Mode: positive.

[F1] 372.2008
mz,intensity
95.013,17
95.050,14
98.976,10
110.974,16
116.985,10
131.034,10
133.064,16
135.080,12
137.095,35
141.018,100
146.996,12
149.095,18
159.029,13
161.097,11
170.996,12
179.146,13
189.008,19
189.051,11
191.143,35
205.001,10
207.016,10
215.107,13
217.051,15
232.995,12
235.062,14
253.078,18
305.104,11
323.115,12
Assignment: Likely formula C18H26O7 ([M+NH4]+, ion C18H30NO7+). Estimated probability 0.96. Retention 4.5 min.
Assigned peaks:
- 191.143 = C13H19O+ (C5H11NO6 lost)
- 161.097 = C11H13O+
- 159.029 = C6H7O5+
- 149.095 = C10H13O+
- 141.018 = C6H5O4+
- 137.095 = C9H13O+
- 135.080 = C9H11O+
- 133.064 = C9H9O+
- 131.034 = C5H7O4+
- 95.050 = C6H7O+
- 95.013 = C5H3O2+
Candidates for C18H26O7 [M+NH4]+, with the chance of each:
- 43% Propofol .beta.-Glucuronide, CC(C)c1cccc(C(C)C)c1OC1OC(C(=O)O)C(O)C(O)C1O
- 57% other

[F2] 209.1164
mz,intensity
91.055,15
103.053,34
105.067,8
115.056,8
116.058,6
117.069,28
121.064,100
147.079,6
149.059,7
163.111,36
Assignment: Likely formula C12H16O3 ([M+H]+, ion C12H17O3+). Estimated probability 0.92. Retention 4.7 min.
Assigned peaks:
- 163.111 = C11H15O+ (CH2O2 lost)
- 149.059 = C9H9O2+ (C3H8O lost)
- 147.079 = C10H11O+ (C2H6O2 lost)
- 121.064 = C8H9O+ (C4H8O2 lost)
- 117.069 = C9H9+ (C3H8O3 lost)
- 103.053 = C8H7+ (C4H10O3 lost)
- 91.055 = C7H7+ (C5H10O3 lost)

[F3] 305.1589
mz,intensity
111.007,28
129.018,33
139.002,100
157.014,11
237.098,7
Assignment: Likely formula C14H24O7 ([M+H]+, ion C14H25O7+). Estimated probability 0.98. Retention 5.0 min.
Assigned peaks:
- 237.098 = C9H17O7+ (C5H8 lost)
- 157.014 = C6H5O5+ (C8H20O2 lost)
- 129.018 = C5H5O4+ (C9H20O3 lost)
- 111.007 = C5H3O3+ (C9H22O4 lost)
Candidates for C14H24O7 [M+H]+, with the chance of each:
- 6% CCCCOC(=O)CC(O)(CC(=O)OCC)C(=O)OCC
- 5% 5-butoxy-3-butoxycarbonyl-3-hydroxy-5-oxopentanoic acid, CCCCOC(=O)CC(O)(CC(=O)O)C(=O)OCCCC
- 5% 1,3-Dibutyl citrate, CCCCOC(=O)CC(O)(CC(=O)OCCCC)C(=O)O
- 84% other

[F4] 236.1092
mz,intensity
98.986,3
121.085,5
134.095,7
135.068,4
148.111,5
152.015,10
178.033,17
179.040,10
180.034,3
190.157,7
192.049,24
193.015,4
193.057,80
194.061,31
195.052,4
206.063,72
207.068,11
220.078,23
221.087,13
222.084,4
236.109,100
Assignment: Likely formula C13H17NOS ([M+H]+, ion C13H18NOS+). Estimated probability 0.97. Retention 5.6 min.
Assigned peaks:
- 236.109 = C13H18NOS+ (precursor)
- 220.078 = C12H14NOS+ (CH4 lost)
- 206.063 = C11H12NOS+ (C2H6 lost)
- 192.049 = C10H10NOS+ (C3H8 lost)
- 178.033 = C9H8NOS+ (C4H10 lost)
- 152.015 = C7H6NOS+ (C6H12 lost)
- 148.111 = C10H14N+ (C3H4OS lost)
- 134.095 = C9H12N+ (C4H6OS lost)

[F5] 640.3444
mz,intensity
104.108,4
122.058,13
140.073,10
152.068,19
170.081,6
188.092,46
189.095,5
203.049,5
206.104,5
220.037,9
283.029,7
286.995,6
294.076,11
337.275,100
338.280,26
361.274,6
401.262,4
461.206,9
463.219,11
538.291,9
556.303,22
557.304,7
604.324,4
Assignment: Likely formula C29H54NO12P ([M+H]+, ion C29H55NO12P+). Estimated probability 0.95. Retention 6.1 min.
Assigned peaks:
- 604.324 = C29H51NO10P+ (2 H2O lost)
- 556.303 = C28H47NO8P+ (CH8O4 lost)
- 401.262 = C18H42O7P+
- 361.274 = C23H37O3+
- 337.275 = C21H37O3+
- 206.104 = C8H16NO5+
- 188.092 = C8H14NO4+
- 170.081 = C8H12NO3+
- 122.058 = C7H8NO+
- 104.108 = C5H14NO+
Candidates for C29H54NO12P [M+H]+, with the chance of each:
- 44% CCCCCC=CCC=CCCCCCCCC(=O)OCC(O)COP(=O)(O)OCCNCC1(O)OCC(O)C(O)C1O
- 27% CCCCCC=CCC=CCCCCCCCC(=O)OC(CO)COP(=O)(O)OCCNCC1(O)OCC(O)C(O)C1O
- 6% Hexosyl LPE 18:2, CCCCCC=CCC=CCCCCCCCC(=O)OC(CO)COP(=O)(O)OCCNC1OC(CO)C(O)C(O)C1O
- 23% other

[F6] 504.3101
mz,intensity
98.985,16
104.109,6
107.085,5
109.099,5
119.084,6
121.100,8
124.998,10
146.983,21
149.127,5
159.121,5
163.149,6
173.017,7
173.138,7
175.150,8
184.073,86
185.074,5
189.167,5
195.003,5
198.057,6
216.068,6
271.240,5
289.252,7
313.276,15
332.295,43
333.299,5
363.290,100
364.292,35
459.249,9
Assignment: The ion is C25H47NO7P+. Estimated probability 0.99. Retention 6.5 min.
Assigned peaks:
- 459.249 = C23H40O7P+ (C2H7N lost)
- 363.290 = C23H39O3+ (C2H8NO4P lost)
- 332.295 = C22H38NO+ (C3H9O6P lost)
- 289.252 = C20H33O+
- 271.240 = C20H31+
- 195.003 = C5H8O6P+
- 163.149 = C12H19+
- 146.983 = C4H4O4P+
- 124.998 = C2H6O4P+
- 121.100 = C9H13+
- 119.084 = C9H11+
- 107.085 = C8H11+
- 104.109 = C5H14NO+
- 98.985 = H4O4P+

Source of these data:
Species: Homo sapiens
Instrument: maXis
Material: plasma
Title: S aureus infection biomarkers
Keywords: GNPS, Metabolomics, plasma, human
